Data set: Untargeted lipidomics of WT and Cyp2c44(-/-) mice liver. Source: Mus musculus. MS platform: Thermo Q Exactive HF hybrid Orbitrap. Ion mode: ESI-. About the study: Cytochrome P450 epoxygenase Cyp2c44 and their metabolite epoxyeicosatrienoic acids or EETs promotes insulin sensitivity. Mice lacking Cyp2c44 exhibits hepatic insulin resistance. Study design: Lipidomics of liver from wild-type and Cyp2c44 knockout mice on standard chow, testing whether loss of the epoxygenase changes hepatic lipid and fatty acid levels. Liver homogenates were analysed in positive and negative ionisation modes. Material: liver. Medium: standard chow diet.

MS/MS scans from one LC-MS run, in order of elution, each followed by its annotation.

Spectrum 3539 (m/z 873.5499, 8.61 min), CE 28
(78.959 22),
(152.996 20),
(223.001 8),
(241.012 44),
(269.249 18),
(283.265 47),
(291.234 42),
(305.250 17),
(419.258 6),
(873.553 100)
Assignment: PI 37:3, C46H83O13P, [M-H]-; phosphatidylinositol by its class-specific fragments.
Fragment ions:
873.553 = precursor
419.258 = C21H40O6P-
305.250 = C20H33O2-
291.234 = C19H31O2-
283.265 = C18H35O2-
269.249 = C17H33O2-
241.012 = C6H10O8P-
223.001 = C6H8O7P-
152.996 = C3H6O5P-
78.959 = O3P-

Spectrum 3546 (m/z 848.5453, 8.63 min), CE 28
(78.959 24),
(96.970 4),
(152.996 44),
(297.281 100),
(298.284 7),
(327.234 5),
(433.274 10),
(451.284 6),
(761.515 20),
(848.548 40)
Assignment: phosphatidylserine; PS 19:0_22:6; C47H80NO10P; [M-H]-.
Fragment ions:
848.548 = precursor
761.515 = C44H74O8P- (loss of C3H5NO2)
433.274 = C22H42O6P-
327.234 = C22H31O2-
297.281 = C19H37O2-
152.996 = C3H6O5P-
78.959 = O3P-

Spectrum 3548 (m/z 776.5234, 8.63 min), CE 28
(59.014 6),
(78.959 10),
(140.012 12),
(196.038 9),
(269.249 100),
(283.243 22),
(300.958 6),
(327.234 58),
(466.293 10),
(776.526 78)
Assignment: Fragments are those of a phosphatidylethanolamine. Mass fits PE 17:0_22:6, C44H76NO8P, as [M-H]-. Double-bond positions are not determined.
Fragment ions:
776.526 = precursor
466.293 = C22H45NO7P-
327.234 = C22H31O2-
283.243 = C21H31-
269.249 = C17H33O2-
196.038 = C5H11NO5P-
140.012 = C2H7NO4P-
78.959 = O3P-
59.014 = C2H3O2-

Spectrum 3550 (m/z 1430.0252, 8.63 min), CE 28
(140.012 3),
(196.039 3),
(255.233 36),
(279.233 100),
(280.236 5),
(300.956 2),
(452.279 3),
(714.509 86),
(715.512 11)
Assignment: The ion is C78H147N2O16P2-. Likely class: Glycerophospholipids. This ion alone may not settle the call. Estimated probability 0.97.
Fragment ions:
279.233 = C18H31O2-
255.233 = C16H31O2-

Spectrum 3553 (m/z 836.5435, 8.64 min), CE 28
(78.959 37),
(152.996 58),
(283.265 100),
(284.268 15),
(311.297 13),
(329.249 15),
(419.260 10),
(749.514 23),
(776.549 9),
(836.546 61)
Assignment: phosphatidylserine; PS 40:5; C46H80NO10P; [M-H]-.
Fragment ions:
836.546 = precursor
749.514 = C43H74O8P- (loss of C3H5NO2)
419.260 = C28H35O3-
329.249 = C22H33O2-
311.297 = C20H39O2-
283.265 = C18H35O2-
152.996 = C3H6O5P-
78.959 = O3P-

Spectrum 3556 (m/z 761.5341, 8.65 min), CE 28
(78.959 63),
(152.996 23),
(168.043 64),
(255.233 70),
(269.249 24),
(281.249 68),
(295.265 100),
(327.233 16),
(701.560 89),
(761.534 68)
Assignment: PG 35:1, C41H79O10P, [M-H]-; phosphatidylglycerol (or its isomer BMP) by its class-specific fragments. Sum composition; the individual chains are not resolved.
Fragment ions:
761.534 = precursor
327.233 = C22H31O2-
295.265 = C19H35O2-
281.249 = C18H33O2-
269.249 = C17H33O2-
255.233 = C16H31O2-
168.043 = C8H8O4-•
152.996 = C3H6O5P-
78.959 = O3P-

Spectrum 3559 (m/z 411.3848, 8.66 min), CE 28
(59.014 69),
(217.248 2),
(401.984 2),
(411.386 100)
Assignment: The ion is C26H51O3-. Estimated probability 0.96.
Fragment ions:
411.386 = precursor
59.014 = C2H3O2-

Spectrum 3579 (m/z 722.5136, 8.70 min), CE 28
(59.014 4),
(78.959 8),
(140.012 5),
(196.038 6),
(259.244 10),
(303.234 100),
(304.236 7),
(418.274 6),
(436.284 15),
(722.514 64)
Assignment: The ion is C41H73NO7P-. Likely class: Glycerophospholipids. Estimated probability 1.00.
Fragment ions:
722.514 = precursor
436.284 = C21H43NO6P-
418.274 = C21H41NO5P-
303.234 = C20H31O2-
259.244 = C19H31-
196.038 = C5H11NO5P-
140.012 = C2H7NO4P-
78.959 = O3P-
59.014 = C2H3O2-

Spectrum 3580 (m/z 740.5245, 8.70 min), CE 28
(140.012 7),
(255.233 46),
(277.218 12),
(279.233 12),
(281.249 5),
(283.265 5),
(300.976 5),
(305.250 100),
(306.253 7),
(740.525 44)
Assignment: Lipid: PE 16:0_20:3 (C41H76NO8P, [M-H]-).
Fragment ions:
740.525 = precursor
305.250 = C20H33O2-
283.265 = C18H35O2-
281.249 = C18H33O2-
279.233 = C18H31O2-
277.218 = C18H29O2-
255.233 = C16H31O2-
140.012 = C2H7NO4P-

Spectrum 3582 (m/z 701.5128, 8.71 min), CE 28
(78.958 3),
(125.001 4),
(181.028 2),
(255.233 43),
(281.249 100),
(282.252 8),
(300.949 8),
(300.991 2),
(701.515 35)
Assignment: Best ion formula, uncertain: C39H74O8P-. This ion alone may not settle the call. Estimated probability 0.63.
Fragment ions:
701.515 = precursor
281.249 = C18H33O2-
255.233 = C16H31O2-

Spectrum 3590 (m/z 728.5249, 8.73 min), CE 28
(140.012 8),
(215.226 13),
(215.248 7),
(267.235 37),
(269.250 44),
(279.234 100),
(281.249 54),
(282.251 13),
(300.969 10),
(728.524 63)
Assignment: Fragments are those of a phosphatidylethanolamine. Mass fits PE 35:2, C40H76NO8P, as [M-H]-.
Fragment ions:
728.524 = precursor
281.249 = C18H33O2-
279.234 = C18H31O2-
269.250 = C17H33O2-
140.012 = C2H7NO4P-

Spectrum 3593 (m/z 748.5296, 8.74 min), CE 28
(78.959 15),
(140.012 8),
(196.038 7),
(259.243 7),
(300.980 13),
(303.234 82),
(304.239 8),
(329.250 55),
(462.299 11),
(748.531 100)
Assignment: C43H75NO7P-; most likely C43H76NO7P as [M-H]-. No structure assigned. Likely class: Glycerophospholipids. Estimated probability 0.95.
Fragment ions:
748.531 = precursor
462.299 = C23H45NO6P-
329.250 = C22H33O2-
303.234 = C20H31O2-
259.243 = C19H31-
196.038 = C5H11NO5P-
140.012 = C2H7NO4P-
78.959 = O3P-

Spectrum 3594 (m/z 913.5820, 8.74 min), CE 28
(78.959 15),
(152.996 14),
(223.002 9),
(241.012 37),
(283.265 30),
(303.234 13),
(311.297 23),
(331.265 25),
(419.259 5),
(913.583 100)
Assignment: Level 3: PI 40:4 | C49H87O13P | [M-H]-.
Fragment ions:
913.583 = precursor
331.265 = C22H35O2-
311.297 = C20H39O2-
303.234 = C20H31O2-
283.265 = C18H35O2-
241.012 = C6H10O8P-
223.002 = C6H8O7P-
152.996 = C3H6O5P-
78.959 = O3P-

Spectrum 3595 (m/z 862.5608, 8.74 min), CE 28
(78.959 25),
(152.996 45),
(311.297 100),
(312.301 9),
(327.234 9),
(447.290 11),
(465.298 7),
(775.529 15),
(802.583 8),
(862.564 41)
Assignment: Head-group and chain ions give phosphatidylserine: PS 20:0_22:6, C48H82NO10P, [M-H]-.
Fragment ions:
862.564 = precursor
775.529 = C45H76O8P- (loss of C3H5NO2)
465.298 = C23H46O7P-
327.234 = C22H31O2-
311.297 = C20H39O2-
152.996 = C3H6O5P-
78.959 = O3P-

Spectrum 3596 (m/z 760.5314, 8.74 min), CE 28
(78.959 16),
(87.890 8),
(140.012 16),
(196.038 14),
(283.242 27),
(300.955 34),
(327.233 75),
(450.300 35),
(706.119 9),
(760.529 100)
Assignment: C44H75NO7P-; most likely C44H76NO7P as [M-H]-. No structure assigned. Likely class: Glycerophospholipids. Estimated probability 0.95.
Fragment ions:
760.529 = precursor
450.300 = C22H45NO6P-
327.233 = C22H31O2-
196.038 = C5H11NO5P-
140.012 = C2H7NO4P-
78.959 = O3P-

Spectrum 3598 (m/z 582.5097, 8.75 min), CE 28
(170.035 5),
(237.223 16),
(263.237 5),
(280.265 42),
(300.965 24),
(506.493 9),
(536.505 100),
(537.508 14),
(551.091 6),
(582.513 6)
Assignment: The ion is C35H68NO5-. Likely class: Sphingolipids. Estimated probability 1.00.
Fragment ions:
582.513 = precursor
536.505 = C34H66NO3- (loss of CH2O2)
506.493 = C33H64NO2- (loss of C2H4O3)
280.265 = C18H34NO-
237.223 = C16H29O-

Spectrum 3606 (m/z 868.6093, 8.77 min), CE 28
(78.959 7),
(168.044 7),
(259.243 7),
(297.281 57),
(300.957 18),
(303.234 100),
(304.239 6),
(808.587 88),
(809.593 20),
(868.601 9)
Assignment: [M+HCOO]- of PC 19:0_20:4, C47H86NO8P (rule-based lipid annotation).
Fragment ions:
868.601 = precursor
808.587 = C46H83NO8P- (loss of C2H4O2)
303.234 = C20H31O2-
297.281 = C19H37O2-
259.243 = C19H31-
168.044 = C4H11NO4P-
78.959 = O3P-

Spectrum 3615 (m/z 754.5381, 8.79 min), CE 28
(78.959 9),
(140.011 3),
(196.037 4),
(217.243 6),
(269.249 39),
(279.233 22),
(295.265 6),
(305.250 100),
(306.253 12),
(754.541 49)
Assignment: Level 3: PE 17:0_20:3 | C42H78NO8P | [M-H]-.
Fragment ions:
754.541 = precursor
305.250 = C20H33O2-
295.265 = C19H35O2-
279.233 = C18H31O2-
269.249 = C17H33O2-
196.037 = C5H11NO5P-
78.959 = O3P-

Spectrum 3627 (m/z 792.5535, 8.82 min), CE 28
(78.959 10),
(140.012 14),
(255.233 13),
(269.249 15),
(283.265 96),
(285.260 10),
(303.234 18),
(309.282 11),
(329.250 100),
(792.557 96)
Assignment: Lipid: PE 18:0_22:5 (C45H80NO8P, [M-H]-). Chain lengths come from the fragments; sn-positions and double-bond positions are open.
Fragment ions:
792.557 = precursor
329.250 = C22H33O2-
303.234 = C20H31O2-
285.260 = C21H33-
283.265 = C18H35O2-
269.249 = C17H33O2-
255.233 = C16H31O2-
140.012 = C2H7NO4P-
78.959 = O3P-

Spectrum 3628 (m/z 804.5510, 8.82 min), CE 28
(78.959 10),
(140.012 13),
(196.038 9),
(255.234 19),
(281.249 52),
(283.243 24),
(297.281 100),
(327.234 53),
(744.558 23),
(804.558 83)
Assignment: C46H79NO8P-; most likely C46H80NO8P as [M-H]-. No structure assigned. Likely class: Glycerophospholipids. Estimated probability 0.98.
Fragment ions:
804.558 = precursor
327.234 = C22H31O2-
297.281 = C19H37O2-
283.243 = C21H31-
281.249 = C18H33O2-
255.234 = C16H31O2-
196.038 = C5H11NO5P-
140.012 = C2H7NO4P-
78.959 = O3P-

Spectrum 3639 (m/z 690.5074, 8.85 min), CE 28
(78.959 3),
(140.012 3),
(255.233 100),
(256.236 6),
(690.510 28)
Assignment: Lipid: PE 16:0_16:0 (C37H74NO8P, [M-H]-).
Fragment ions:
690.510 = precursor
255.233 = C16H31O2-

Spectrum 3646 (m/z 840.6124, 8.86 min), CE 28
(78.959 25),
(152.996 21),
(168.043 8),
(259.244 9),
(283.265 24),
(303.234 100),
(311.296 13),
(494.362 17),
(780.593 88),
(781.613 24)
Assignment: The ion is C47H87NO9P-. Likely class: Glycerophospholipids. Estimated probability 0.98.
Fragment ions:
781.613 = C46H86O7P- (loss of CHNO2)
780.593 = C45H83NO7P- (loss of C2H4O2)
494.362 = C25H53NO6P-
311.296 = C20H39O2-
303.234 = C20H31O2-
283.265 = C18H35O2-
259.244 = C19H31-
168.043 = C4H11NO4P-
152.996 = C3H6O5P-
78.959 = O3P-

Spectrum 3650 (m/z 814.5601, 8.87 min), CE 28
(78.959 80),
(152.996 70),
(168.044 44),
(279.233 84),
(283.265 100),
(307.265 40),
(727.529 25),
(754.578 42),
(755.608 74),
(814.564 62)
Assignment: PS 38:2, C44H82NO10P, [M-H]-; phosphatidylserine by its class-specific fragments. Only the total of carbons and double bonds is known.
Fragment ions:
814.564 = precursor
727.529 = C41H76O8P- (loss of C3H5NO2)
307.265 = C20H35O2-
283.265 = C18H35O2-
279.233 = C18H31O2-
168.044 = C4H11NO4P-
152.996 = C3H6O5P-
78.959 = O3P-

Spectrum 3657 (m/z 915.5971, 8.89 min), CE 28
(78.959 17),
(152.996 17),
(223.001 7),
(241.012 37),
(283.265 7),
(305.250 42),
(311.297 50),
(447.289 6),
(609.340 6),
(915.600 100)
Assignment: Fragments are those of a phosphatidylinositol. Mass fits PI 20:0_20:3, C49H89O13P, as [M-H]-.
Fragment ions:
915.600 = precursor
609.340 = C29H54O11P-
447.289 = C23H44O6P-
311.297 = C20H39O2-
305.250 = C20H33O2-
283.265 = C18H35O2-
241.012 = C6H10O8P-
152.996 = C3H6O5P-
78.959 = O3P-

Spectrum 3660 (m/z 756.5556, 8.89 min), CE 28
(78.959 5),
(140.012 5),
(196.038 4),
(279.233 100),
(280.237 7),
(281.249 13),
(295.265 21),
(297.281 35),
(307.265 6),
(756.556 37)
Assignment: phosphatidylethanolamine; PE 37:2; C42H80NO8P; [M-H]-.
Fragment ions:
756.556 = precursor
307.265 = C20H35O2-
297.281 = C19H37O2-
295.265 = C19H35O2-
281.249 = C18H33O2-
279.233 = C18H31O2-
140.012 = C2H7NO4P-
78.959 = O3P-

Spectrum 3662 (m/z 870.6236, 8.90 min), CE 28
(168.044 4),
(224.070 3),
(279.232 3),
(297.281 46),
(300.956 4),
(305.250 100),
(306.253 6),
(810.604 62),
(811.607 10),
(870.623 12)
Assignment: Lipid: PC 19:0_20:3 (C47H88NO8P, [M+HCOO]-).
Fragment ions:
870.623 = precursor
810.604 = C46H85NO8P- (loss of C2H4O2)
305.250 = C20H33O2-
297.281 = C19H37O2-
168.044 = C4H11NO4P-

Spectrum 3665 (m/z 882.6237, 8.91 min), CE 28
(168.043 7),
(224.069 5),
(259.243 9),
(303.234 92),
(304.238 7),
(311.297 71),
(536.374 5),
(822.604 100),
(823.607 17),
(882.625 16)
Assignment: Head-group and chain ions give phosphatidylcholine: PC 20:0_20:4, C48H88NO8P, [M+HCOO]-.
Fragment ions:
882.625 = precursor
822.604 = C47H85NO8P- (loss of C2H4O2)
536.374 = C27H55NO7P-
311.297 = C20H39O2-
303.234 = C20H31O2-
259.243 = C19H31-
224.069 = C7H15NO5P-
168.043 = C4H11NO4P-

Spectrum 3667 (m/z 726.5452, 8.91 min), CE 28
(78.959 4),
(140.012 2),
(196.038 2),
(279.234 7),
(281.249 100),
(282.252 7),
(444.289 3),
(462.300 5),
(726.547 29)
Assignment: Lipid PE O-36:3 (C41H78NO7P, [M-H]-); chains and positions are not fixed. Estimated probability 0.97.
Fragment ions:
726.547 = precursor
462.300 = C23H45NO6P-
281.249 = C18H33O2-
279.234 = C18H31O2-

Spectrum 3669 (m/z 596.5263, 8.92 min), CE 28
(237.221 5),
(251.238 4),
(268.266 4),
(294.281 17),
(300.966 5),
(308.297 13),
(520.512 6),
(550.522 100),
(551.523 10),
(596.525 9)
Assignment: [M+HCOO]- of C35H69NO3. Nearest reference: Cer 35:1;O2; the fit is partial. Class: ceramide.
Fragment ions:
596.525 = precursor
550.522 = C35H68NO3- (loss of CH2O2)
520.512 = C34H66NO2- (loss of C2H4O3)
294.281 = C19H36NO-
268.266 = C17H34NO-
251.238 = C17H31O-

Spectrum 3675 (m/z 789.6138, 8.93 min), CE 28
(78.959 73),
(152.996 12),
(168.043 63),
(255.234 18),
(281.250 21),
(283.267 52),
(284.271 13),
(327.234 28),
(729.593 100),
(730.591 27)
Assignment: sphingomyelin; SM 37:1;O2; C42H85N2O6P; [M+HCOO]-.
Fragment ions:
729.593 = C41H82N2O6P- (loss of C2H4O2)
327.234 = C22H31O2-
281.250 = C18H33O2-
255.234 = C16H31O2-
168.043 = C4H11NO4P-
152.996 = C3H6O5P-
78.959 = O3P-

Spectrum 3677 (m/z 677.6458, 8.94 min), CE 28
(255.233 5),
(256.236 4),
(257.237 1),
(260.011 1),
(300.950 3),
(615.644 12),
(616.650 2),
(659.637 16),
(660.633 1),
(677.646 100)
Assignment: C44H85O4-; most likely C44H86O4 as [M-H]-. No structure assigned. Likely class: Fatty Acyls. Estimated probability 0.95.
Fragment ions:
677.646 = precursor
659.637 = C44H83O3- (loss of H2O)
615.644 = C43H83O- (loss of CH2O3)
255.233 = C16H31O2-
Chance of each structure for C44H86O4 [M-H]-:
0.18 tetratetracontanedioic acid, O=C(O)CCCCCCCCCCCCCCCCCCCCCCCCCCCCCCCCCCCCCCCCCCC(=O)O
0.08 2,2-bis(16-methylheptadecyl)octanedioic acid, CC(C)CCCCCCCCCCCCCCCC(CCCCCCCCCCCCCCCC(C)C)(CCCCCC(=O)O)C(=O)O
0.04 14,15-dioctyloctacosanedioic acid, CCCCCCCCC(CCCCCCCCCCCCC(=O)O)C(CCCCCCCC)CCCCCCCCCCCCC(=O)O
0.70 something else

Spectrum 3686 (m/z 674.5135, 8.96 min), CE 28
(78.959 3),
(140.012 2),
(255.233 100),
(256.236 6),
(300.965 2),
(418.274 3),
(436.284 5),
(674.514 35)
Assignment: C37H73NO7P-; most likely C37H74NO7P as [M-H]-. No structure assigned. Likely class: Glycerophospholipids. Estimated probability 0.94.
Fragment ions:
674.514 = precursor
436.284 = C21H43NO6P-
255.233 = C16H31O2-

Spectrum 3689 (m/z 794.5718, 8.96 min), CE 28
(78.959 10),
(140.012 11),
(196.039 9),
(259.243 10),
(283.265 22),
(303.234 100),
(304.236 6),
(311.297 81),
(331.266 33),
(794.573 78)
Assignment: Level 3: PE 20:0_20:4 | C45H82NO8P | [M-H]-.
Fragment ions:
794.573 = precursor
331.266 = C22H35O2-
311.297 = C20H39O2-
303.234 = C20H31O2-
283.265 = C18H35O2-
259.243 = C19H31-
196.039 = C5H11NO5P-
140.012 = C2H7NO4P-
78.959 = O3P-

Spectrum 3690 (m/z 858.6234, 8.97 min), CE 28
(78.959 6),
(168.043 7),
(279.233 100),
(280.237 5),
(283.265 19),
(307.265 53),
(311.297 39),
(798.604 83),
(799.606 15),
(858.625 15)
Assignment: Lipid: PC 38:2 (C46H88NO8P, [M+HCOO]-).
Fragment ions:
858.625 = precursor
798.604 = C45H85NO8P- (loss of C2H4O2)
311.297 = C20H39O2-
307.265 = C20H35O2-
283.265 = C18H35O2-
279.233 = C18H31O2-
168.043 = C4H11NO4P-
78.959 = O3P-

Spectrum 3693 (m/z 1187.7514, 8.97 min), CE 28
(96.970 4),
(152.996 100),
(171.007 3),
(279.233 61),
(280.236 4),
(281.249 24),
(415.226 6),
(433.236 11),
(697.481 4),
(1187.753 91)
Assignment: Not annotated.

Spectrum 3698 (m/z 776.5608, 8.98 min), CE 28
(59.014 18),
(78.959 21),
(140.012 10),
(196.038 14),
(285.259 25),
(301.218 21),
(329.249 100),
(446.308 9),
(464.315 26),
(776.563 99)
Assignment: C45H79NO7P-; most likely C45H80NO7P as [M-H]-. No structure assigned. Likely class: Glycerophospholipids. Estimated probability 0.96.
Fragment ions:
776.563 = precursor
464.315 = C23H47NO6P-
329.249 = C22H33O2-
301.218 = C20H29O2-
285.259 = C21H33-
196.038 = C5H11NO5P-
140.012 = C2H7NO4P-
78.959 = O3P-
59.014 = C2H3O2-

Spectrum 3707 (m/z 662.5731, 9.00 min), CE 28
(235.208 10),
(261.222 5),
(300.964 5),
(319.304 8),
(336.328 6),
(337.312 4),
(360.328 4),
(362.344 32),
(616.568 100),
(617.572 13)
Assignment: The ion is C41H76NO5-. Estimated probability 1.00.
Fragment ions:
616.568 = C40H74NO3- (loss of CH2O2)
362.344 = C24H44NO-
360.328 = C24H42NO-
336.328 = C22H42NO-
235.208 = C16H27O-

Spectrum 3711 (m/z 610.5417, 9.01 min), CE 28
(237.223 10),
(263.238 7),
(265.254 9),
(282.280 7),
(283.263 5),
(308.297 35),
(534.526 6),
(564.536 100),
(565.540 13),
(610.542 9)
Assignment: The ion is C37H72NO5-. Likely class: Sphingolipids. Estimated probability 1.00.
Fragment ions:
610.542 = precursor
564.536 = C36H70NO3- (loss of CH2O2)
534.526 = C35H68NO2- (loss of C2H4O3)
308.297 = C20H38NO-
282.280 = C18H36NO-
265.254 = C18H33O-
263.238 = C18H31O-
237.223 = C16H29O-
